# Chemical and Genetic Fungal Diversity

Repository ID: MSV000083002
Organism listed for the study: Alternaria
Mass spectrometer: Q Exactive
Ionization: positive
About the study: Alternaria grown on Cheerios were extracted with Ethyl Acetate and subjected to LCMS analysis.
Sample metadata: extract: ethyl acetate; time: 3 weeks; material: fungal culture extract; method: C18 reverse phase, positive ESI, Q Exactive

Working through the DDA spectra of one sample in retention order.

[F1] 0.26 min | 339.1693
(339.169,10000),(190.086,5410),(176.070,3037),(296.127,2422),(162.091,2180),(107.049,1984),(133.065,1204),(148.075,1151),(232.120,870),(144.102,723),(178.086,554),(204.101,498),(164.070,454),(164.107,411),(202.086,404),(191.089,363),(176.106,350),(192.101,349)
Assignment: Likely formula C20H22N2O3 ([M+H]+, ion C20H23N2O3+). Estimated probability 0.96.
Annotated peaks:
107.049 C7H7O+
133.065 C9H9O+
144.102 C7H14NO2+
148.075 C9H10NO+
162.091 C10H12NO+
164.070 C9H10NO2+
164.107 C10H14NO+
176.070 C10H10NO2+
176.106 C11H14NO+
178.086 C10H12NO2+
190.086 C11H12NO2+
192.101 C11H14NO2+
202.086 C12H12NO2+
204.101 C12H14NO2+
232.120 C13H16N2O2+•
296.127 C18H18NO3+ (C2H5N lost)
339.169 C20H23N2O3+ (precursor)

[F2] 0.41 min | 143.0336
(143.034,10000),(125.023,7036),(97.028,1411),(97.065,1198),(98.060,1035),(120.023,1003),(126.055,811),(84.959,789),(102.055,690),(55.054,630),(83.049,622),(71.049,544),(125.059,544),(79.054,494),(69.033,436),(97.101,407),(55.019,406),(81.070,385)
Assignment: Likely formula C6H6O4 ([M+H]+, ion C6H7O4+). Estimated probability 0.95.
Structure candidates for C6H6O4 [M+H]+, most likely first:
O=c1ccoc(CO)c1O: 7%
5-Hydroxymaltol, Cc1occ(O)c(=O)c1O: 4%
5-hydroxy-3-(hydroxymethyl)pyran-2-one, O=c1occ(O)cc1CO: 4%
3-hydroxy-5-(hydroxymethyl)pyran-4-one, O=c1c(O)cocc1CO: 3%
something else: 82%
Annotated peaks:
55.019 C3H3O+ (C3H4O3 lost)
55.054 C4H7+ (C2O4 lost)
69.033 C4H5O+ (C2H2O3 lost)
71.049 C4H7O+ (C2O3 lost)
97.028 C5H5O2+ (CH2O2 lost)
125.023 C6H5O3+ (H2O lost)
143.034 C6H7O4+ (precursor)

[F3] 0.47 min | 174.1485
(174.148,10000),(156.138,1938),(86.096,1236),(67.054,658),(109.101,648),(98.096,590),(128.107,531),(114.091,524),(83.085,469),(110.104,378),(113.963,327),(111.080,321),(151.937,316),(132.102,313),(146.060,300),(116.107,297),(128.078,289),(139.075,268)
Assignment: The ion is C9H20NO2+. Estimated probability 1.00.
Annotated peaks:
67.054 C5H7+
83.085 C6H11+ (C3H9NO2 lost)
109.101 C8H13+ (CH7NO2 lost)
111.080 C7H11O+ (C2H9NO lost)
156.138 C9H18NO+ (H2O lost)
174.148 C9H20NO2+ (precursor)

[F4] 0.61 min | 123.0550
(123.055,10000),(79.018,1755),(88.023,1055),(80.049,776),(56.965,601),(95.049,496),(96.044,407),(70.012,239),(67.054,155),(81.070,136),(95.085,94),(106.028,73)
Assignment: Likely formula C6H6N2O ([M+H]+, ion C6H7N2O+). Estimated probability 0.94.
Structure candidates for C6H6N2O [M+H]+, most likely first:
Nicotinamide, NC(=O)c1cccnc1: 20%
something else: 80%
Annotated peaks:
67.054 C5H7+ (CN2O lost)
79.018 C5H3O+ (CH4N2 lost)
80.049 C5H6N+ (HNCO lost)
96.044 C5H6NO+ (HCN lost)
106.028 C6H4NO+ (NH3 lost)
123.055 C6H7N2O+ (precursor)

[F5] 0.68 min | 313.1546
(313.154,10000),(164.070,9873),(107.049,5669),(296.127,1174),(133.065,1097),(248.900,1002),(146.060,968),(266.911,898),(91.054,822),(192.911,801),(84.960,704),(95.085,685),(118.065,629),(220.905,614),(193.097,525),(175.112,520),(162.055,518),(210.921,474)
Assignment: Likely formula C18H20N2O3 ([M+H]+, ion C18H21N2O3+). Estimated probability 0.93.
Annotated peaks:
91.054 C7H7+
95.085 C7H11+
107.049 C7H7O+
118.065 C8H8N+
133.065 C9H9O+
146.060 C9H8NO+
162.055 C9H8NO2+
164.070 C9H10NO2+
175.112 C12H15O+
193.097 C10H13N2O2+
296.127 C18H18NO3+ (NH3 lost)
313.154 C18H21N2O3+ (precursor)

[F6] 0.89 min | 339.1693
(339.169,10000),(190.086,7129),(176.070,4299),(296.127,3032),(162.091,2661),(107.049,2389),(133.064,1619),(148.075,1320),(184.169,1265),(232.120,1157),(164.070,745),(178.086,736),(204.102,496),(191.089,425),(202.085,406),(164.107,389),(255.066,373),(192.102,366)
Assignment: Likely formula C20H22N2O3 ([M+H]+, ion C20H23N2O3+). Estimated probability 0.95.
Annotated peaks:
107.049 C7H7O+
133.064 C9H9O+
148.075 C9H10NO+
162.091 C10H12NO+
164.070 C9H10NO2+
164.107 C10H14NO+
176.070 C10H10NO2+
178.086 C10H12NO2+
190.086 C11H12NO2+
192.102 C11H14NO2+
202.085 C12H12NO2+
204.102 C12H14NO2+
232.120 C13H16N2O2+•
296.127 C18H18NO3+ (C2H5N lost)
339.169 C20H23N2O3+ (precursor)

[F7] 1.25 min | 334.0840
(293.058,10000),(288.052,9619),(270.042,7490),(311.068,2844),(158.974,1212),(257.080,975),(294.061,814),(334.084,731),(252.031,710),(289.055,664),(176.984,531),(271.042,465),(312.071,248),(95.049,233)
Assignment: Unknown.

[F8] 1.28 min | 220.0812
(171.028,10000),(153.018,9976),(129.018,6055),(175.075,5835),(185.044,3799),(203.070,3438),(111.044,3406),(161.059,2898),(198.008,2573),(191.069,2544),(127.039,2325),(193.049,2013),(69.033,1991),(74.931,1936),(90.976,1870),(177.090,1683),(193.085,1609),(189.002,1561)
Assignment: Likely formula C8H10O6 ([M+NH4]+, ion C8H14NO6+). Estimated probability 0.99.
Annotated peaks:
69.033 C4H5O+
111.044 C6H7O2+
127.039 C6H7O3+ (C2H7NO3 lost)
129.018 C5H5O4+ (C3H9NO2 lost)
153.018 C7H5O4+ (CH9NO2 lost)
171.028 C7H7O5+ (CH7NO lost)
185.044 C8H9O5+ (H2O + NH3 lost)

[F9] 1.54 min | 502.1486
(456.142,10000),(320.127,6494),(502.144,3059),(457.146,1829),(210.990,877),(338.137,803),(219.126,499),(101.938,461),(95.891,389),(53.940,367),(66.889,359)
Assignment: No confident match or formula.

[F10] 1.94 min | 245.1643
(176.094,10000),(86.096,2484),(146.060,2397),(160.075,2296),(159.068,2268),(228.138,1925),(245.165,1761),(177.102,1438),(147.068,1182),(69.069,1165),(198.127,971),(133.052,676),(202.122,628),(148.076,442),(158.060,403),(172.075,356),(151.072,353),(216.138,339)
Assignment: Best ion formula, uncertain: C15H21N2O+. Estimated probability 0.78.
Annotated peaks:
69.069 C5H9+
86.096 C5H12N+
146.060 C9H8NO+ (C6H13N lost)
147.068 C9H9NO+•
148.076 C9H10NO+ (C6H11N lost)
158.060 C10H8NO+ (C5H13N lost)
159.068 C10H9NO+•
160.075 C10H10NO+ (C5H11N lost)
176.094 C10H12N2O+•
177.102 C10H13N2O+ (C5H8 lost)
198.127 C14H16N+ (CH5NO lost)
202.122 C13H16NO+ (C2H5N lost)
228.138 C15H18NO+ (NH3 lost)
245.165 C15H21N2O+ (precursor)

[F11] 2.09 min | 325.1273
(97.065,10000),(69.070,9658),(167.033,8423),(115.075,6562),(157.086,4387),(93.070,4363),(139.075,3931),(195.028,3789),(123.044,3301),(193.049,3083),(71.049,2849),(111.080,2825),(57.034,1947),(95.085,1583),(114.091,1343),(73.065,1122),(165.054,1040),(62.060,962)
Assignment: Likely formula C16H20O7 ([M+H]+, ion C16H21O7+). Estimated probability 1.00.
Structure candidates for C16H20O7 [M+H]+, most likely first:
CC1CCC(O)C(O)CC(=O)c2c(O)cc(O)cc2CC(=O)O1: 13%
CC(O)CC1CC(O)CC(=O)c2c(O)cc(O)cc2CC(=O)O1 (in silico): 4%
something else: 83%
Annotated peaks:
57.034 C3H5O+
69.070 C5H9+
71.049 C4H7O+
73.065 C4H9O+
93.070 C7H9+
95.085 C7H11+
97.065 C6H9O+
111.080 C7H11O+
115.075 C6H11O2+
123.044 C7H7O2+
139.075 C8H11O2+
157.086 C8H13O3+
165.054 C9H9O3+
167.033 C8H7O4+
193.049 C10H9O4+
195.028 C9H7O5+

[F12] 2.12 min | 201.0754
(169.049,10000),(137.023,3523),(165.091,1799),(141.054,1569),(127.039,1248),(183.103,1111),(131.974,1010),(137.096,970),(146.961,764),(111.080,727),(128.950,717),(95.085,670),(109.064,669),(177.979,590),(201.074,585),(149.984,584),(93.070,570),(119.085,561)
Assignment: Likely formula C9H12O5 ([M+H]+, ion C9H13O5+). Estimated probability 0.96.
Annotated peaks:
93.070 C7H9+
95.085 C7H11+
109.064 C7H9O+ (C2H4O4 lost)
111.080 C7H11O+ (C2H2O4 lost)
127.039 C6H7O3+ (C3H6O2 lost)
137.023 C7H5O3+ (C2H8O2 lost)
141.054 C7H9O3+ (C2H4O2 lost)
169.049 C8H9O4+ (CH4O lost)
201.074 C9H13O5+ (precursor)

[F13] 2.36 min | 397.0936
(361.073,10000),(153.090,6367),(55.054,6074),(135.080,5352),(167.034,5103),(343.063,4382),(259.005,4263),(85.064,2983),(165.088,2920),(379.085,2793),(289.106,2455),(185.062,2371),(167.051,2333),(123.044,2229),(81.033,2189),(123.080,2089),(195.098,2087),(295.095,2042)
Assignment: Likely formula C18H20O8S ([M+H]+, ion C18H21O8S+). Estimated probability 0.97.
Annotated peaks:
55.054 C4H7+
81.033 C5H5O+
85.064 C5H9O+
123.044 C7H7O2+
123.080 C8H11O+
135.080 C9H11O+
153.090 C9H13O2+
167.034 C8H7O4+
167.051 C9H11OS+
185.062 C9H13O2S+
289.106 C16H17O5+
295.095 C18H15O4+
343.063 C18H15O5S+ (3 H2O lost)
361.073 C18H17O6S+ (2 H2O lost)
379.085 C18H19O7S+ (H2O lost)

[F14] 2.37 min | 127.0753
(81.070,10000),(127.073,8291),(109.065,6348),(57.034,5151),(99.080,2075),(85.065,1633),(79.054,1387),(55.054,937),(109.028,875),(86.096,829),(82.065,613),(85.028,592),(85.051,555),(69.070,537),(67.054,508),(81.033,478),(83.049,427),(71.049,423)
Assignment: Not annotated.

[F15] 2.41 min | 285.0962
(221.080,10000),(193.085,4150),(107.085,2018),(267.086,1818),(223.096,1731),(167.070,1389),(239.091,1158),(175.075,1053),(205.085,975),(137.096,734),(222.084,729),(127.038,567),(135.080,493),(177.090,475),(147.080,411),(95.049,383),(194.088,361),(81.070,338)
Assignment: Likely formula C13H16O7 ([M+H]+, ion C13H17O7+). Estimated probability 0.96.
Annotated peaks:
107.085 C8H11+
127.038 C6H7O3+
135.080 C9H11O+
137.096 C9H13O+
147.080 C10H11O+
167.070 C9H11O3+
175.075 C11H11O2+
177.090 C11H13O2+
193.085 C11H13O3+ (C2H4O4 lost)
205.085 C12H13O3+ (CH4O4 lost)
221.080 C12H13O4+ (CH2O2 + H2O lost)
223.096 C12H15O4+ (CH2O3 lost)
239.091 C12H15O5+ (CH2O2 lost)
267.086 C13H15O6+ (H2O lost)

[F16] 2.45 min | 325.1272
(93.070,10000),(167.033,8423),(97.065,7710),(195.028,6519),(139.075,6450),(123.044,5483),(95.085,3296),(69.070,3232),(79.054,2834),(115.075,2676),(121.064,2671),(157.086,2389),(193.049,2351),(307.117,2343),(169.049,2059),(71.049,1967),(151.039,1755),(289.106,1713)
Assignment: Likely formula C16H20O7 ([M+H]+, ion C16H21O7+). Estimated probability 0.98.
Structure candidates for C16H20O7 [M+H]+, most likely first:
CC1CCC(O)C(O)CC(=O)c2c(O)cc(O)cc2CC(=O)O1: 13%
CC(O)CC1CC(O)CC(=O)c2c(O)cc(O)cc2CC(=O)O1 (in silico): 4%
something else: 83%
Annotated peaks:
69.070 C5H9+
71.049 C4H7O+
79.054 C6H7+
93.070 C7H9+
95.085 C7H11+
97.065 C6H9O+
115.075 C6H11O2+
121.064 C8H9O+
123.044 C7H7O2+
139.075 C8H11O2+
151.039 C8H7O3+
157.086 C8H13O3+
167.033 C8H7O4+
169.049 C8H9O4+
193.049 C10H9O4+
195.028 C9H7O5+
289.106 C16H17O5+ (2 H2O lost)
307.117 C16H19O6+ (H2O lost)

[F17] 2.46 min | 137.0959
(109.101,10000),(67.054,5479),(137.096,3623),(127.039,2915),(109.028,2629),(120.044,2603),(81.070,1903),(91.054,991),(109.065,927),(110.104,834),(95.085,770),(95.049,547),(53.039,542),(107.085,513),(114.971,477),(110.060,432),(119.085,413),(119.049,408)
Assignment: The ion is C9H13O+. Estimated probability 1.00.
Annotated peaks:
53.039 C4H5+ (C5H8O lost)
67.054 C5H7+ (C4H6O lost)
81.070 C6H9+ (C3H4O lost)
91.054 C7H7+ (C2H6O lost)
95.049 C6H7O+ (C3H6 lost)
95.085 C7H11+ (C2H2O lost)
107.085 C8H11+ (CH2O lost)
109.065 C7H9O+ (C2H4 lost)
109.101 C8H13+ (CO lost)
119.085 C9H11+ (H2O lost)
137.096 C9H13O+ (precursor)

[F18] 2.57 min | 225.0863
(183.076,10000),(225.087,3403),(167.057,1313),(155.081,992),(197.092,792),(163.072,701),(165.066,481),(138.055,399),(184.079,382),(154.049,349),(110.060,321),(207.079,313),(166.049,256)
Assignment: Likely formula C10H12N2O4 ([M+H]+, ion C10H13N2O4+). Estimated probability 0.85.
Annotated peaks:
155.081 C7H11N2O2+ (C3H2O2 lost)
165.066 C8H9N2O2+ (C2H4O2 lost)
167.057 C8H9NO3+•
183.076 C8H11N2O3+ (C2H2O lost)
197.092 C9H13N2O3+ (CO lost)
225.087 C10H13N2O4+ (precursor)

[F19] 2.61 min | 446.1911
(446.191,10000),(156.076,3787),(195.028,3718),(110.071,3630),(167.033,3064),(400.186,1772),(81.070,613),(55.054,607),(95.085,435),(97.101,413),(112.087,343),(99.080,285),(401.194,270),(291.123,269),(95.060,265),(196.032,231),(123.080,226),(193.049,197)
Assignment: Likely formula C22H27N3O7 ([M+H]+, ion C22H28N3O7+). Estimated probability 0.96.
Annotated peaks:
55.054 C4H7+
81.070 C6H9+
95.060 C5H7N2+
95.085 C7H11+
97.101 C7H13+
99.080 C6H11O+
110.071 C5H8N3+
112.087 C5H10N3+
123.080 C8H11O+
156.076 C6H10N3O2+
167.033 C8H7O4+
193.049 C10H9O4+
195.028 C9H7O5+
291.123 C16H19O5+
400.186 C21H26N3O5+ (CH2O2 lost)
446.191 C22H28N3O7+ (precursor)

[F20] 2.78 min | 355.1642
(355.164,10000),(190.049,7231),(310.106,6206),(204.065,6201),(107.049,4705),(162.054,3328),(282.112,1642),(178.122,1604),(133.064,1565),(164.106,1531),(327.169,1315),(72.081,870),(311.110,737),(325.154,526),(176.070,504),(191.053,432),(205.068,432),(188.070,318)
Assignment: Likely formula C20H22N2O4 ([M+H]+, ion C20H23N2O4+). Estimated probability 0.97.
Annotated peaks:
72.081 C4H10N+
107.049 C7H7O+
133.064 C9H9O+
162.054 C9H8NO2+
164.106 C10H14NO+
176.070 C10H10NO2+
178.122 C11H16NO+
188.070 C11H10NO2+
190.049 C10H8NO3+
204.065 C11H10NO3+
282.112 C17H16NO3+ (C3H7NO lost)
310.106 C18H16NO4+ (C2H7N lost)
325.154 C19H21N2O3+ (CH2O lost)
327.169 C19H23N2O3+ (CO lost)
355.164 C20H23N2O4+ (precursor)

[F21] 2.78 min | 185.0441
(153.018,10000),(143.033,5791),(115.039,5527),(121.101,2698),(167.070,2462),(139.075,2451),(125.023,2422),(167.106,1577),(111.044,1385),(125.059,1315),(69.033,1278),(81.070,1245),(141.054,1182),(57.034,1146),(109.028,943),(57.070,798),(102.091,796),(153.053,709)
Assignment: The ion is C8H9O5+. Estimated probability 1.00.
Annotated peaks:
57.034 C3H5O+
69.033 C4H5O+
109.028 C6H5O2+ (C2H4O3 lost)
111.044 C6H7O2+ (C2H2O3 lost)
115.039 C5H7O3+ (C3H2O2 lost)
125.023 C6H5O3+ (C2H4O2 lost)
141.054 C7H9O3+ (CO2 lost)
143.033 C6H7O4+ (C2H2O lost)
153.018 C7H5O4+ (CH4O lost)

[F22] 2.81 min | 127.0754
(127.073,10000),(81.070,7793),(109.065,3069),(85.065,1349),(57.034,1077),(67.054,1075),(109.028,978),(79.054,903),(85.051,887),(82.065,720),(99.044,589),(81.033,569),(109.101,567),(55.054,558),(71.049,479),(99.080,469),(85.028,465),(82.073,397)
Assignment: Not annotated.

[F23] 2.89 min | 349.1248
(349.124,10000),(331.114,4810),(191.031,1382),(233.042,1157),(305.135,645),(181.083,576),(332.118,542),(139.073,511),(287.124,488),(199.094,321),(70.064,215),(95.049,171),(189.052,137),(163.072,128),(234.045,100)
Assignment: Likely formula C16H22O7 ([M+Na]+, ion C16H22NaO7+). Estimated probability 0.99.
Annotated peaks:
139.073 C6H12NaO2+
181.083 C8H14NaO3+
191.031 C8H8NaO4+
199.094 C8H16NaO4+
233.042 C10H10NaO5+
287.124 C15H20NaO4+ (CH2O3 lost)
305.135 C15H22NaO5+ (CO2 lost)
331.114 C16H20NaO6+ (H2O lost)
349.124 C16H22NaO7+ (precursor)

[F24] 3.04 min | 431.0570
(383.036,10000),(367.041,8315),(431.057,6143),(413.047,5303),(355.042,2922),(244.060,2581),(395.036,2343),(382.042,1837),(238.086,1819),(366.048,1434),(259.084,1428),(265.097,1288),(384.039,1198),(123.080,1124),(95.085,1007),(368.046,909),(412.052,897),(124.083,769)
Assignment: Ion C14H11ClF3N8O3+; neutral C14H10ClF3N8O3, RDBE 12; structure open.
Annotated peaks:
95.085 C7H11+
123.080 C8H11O+
244.060 C8H11ClN5O2+
259.084 C10H8FN8+
355.042 C12H7ClF3N8+ (C2H4O3 lost)
367.041 C13H7ClF3N8+ (CH2O2 + H2O lost)
383.036 C13H7ClF3N8O+ (CH4O2 lost)
395.036 C14H7ClF3N8O+ (2 H2O lost)
413.047 C14H9ClF3N8O2+ (H2O lost)
431.057 C14H11ClF3N8O3+ (precursor)

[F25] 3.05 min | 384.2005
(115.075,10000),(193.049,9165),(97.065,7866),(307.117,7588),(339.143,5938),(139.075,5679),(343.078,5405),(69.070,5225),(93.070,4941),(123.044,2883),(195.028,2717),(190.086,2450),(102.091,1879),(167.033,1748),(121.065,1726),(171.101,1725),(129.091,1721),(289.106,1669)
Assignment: The ion is C19H30NO7+. Estimated probability 0.99.
Annotated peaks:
69.070 C5H9+
93.070 C7H9+
97.065 C6H9O+
115.075 C6H11O2+
121.065 C8H9O+
123.044 C7H7O2+
129.091 C7H13O2+
139.075 C8H11O2+
167.033 C8H7O4+
171.101 C9H15O3+
190.086 C11H12NO2+
193.049 C10H9O4+
195.028 C9H7O5+
289.106 C16H17O5+ (C3H13NO2 lost)
307.117 C16H19O6+ (C3H11NO lost)
339.143 C17H23O7+ (C2H7N lost)

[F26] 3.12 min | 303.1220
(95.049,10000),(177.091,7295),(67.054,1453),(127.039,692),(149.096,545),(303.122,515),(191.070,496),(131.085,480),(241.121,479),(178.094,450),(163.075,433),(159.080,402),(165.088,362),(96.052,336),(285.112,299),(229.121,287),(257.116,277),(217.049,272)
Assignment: The ion is C17H19O5+. Estimated probability 1.00.
Annotated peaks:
67.054 C5H7+
95.049 C6H7O+
127.039 C6H7O3+
131.085 C10H11+
149.096 C10H13O+
159.080 C11H11O+
163.075 C10H11O2+
177.091 C11H13O2+
191.070 C11H11O3+
241.121 C16H17O2+ (CH2O3 lost)
303.122 C17H19O5+ (precursor)

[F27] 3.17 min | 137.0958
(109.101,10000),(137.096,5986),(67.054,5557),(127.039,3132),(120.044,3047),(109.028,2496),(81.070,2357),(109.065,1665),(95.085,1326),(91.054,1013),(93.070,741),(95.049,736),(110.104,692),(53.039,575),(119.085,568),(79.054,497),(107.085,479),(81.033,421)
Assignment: The ion is C9H13O+. Possibly formed in the source. Estimated probability 1.00.
Annotated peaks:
53.039 C4H5+ (C5H8O lost)
67.054 C5H7+ (C4H6O lost)
79.054 C6H7+ (C3H6O lost)
81.033 C5H5O+ (C4H8 lost)
81.070 C6H9+ (C3H4O lost)
91.054 C7H7+ (C2H6O lost)
93.070 C7H9+ (C2H4O lost)
95.049 C6H7O+ (C3H6 lost)
95.085 C7H11+ (C2H2O lost)
107.085 C8H11+ (CH2O lost)
109.065 C7H9O+ (C2H4 lost)
109.101 C8H13+ (CO lost)
119.085 C9H11+ (H2O lost)
137.096 C9H13O+ (precursor)

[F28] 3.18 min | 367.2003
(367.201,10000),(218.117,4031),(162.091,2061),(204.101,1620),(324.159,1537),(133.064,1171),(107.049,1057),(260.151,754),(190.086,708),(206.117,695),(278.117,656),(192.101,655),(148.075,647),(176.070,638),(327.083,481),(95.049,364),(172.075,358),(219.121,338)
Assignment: Likely formula C22H26N2O3 ([M+H]+, ion C22H27N2O3+). Estimated probability 0.93.
Annotated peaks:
95.049 C6H7O+
107.049 C7H7O+
133.064 C9H9O+
148.075 C9H10NO+
162.091 C10H12NO+
172.075 C11H10NO+
176.070 C10H10NO2+
190.086 C11H12NO2+
192.101 C11H14NO2+
204.101 C12H14NO2+
206.117 C12H16NO2+
218.117 C13H16NO2+
260.151 C15H20N2O2+•
278.117 C18H16NO2+ (C4H11NO lost)
324.159 C20H22NO3+ (C2H5N lost)
367.201 C22H27N2O3+ (precursor)

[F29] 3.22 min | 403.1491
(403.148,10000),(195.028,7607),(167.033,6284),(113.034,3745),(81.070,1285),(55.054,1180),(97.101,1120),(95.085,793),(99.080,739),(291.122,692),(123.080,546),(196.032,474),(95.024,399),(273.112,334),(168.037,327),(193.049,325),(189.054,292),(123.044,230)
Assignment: Likely formula C20H22N2O7 ([M+H]+, ion C20H23N2O7+). Estimated probability 0.93.
Annotated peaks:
55.054 C4H7+
81.070 C6H9+
95.024 C4H3N2O+
95.085 C7H11+
97.101 C7H13+
99.080 C6H11O+
113.034 C4H5N2O2+
123.080 C8H11O+
167.033 C8H7O4+
193.049 C10H9O4+
195.028 C9H7O5+
273.112 C16H17O4+
291.122 C16H19O5+
403.148 C20H23N2O7+ (precursor)
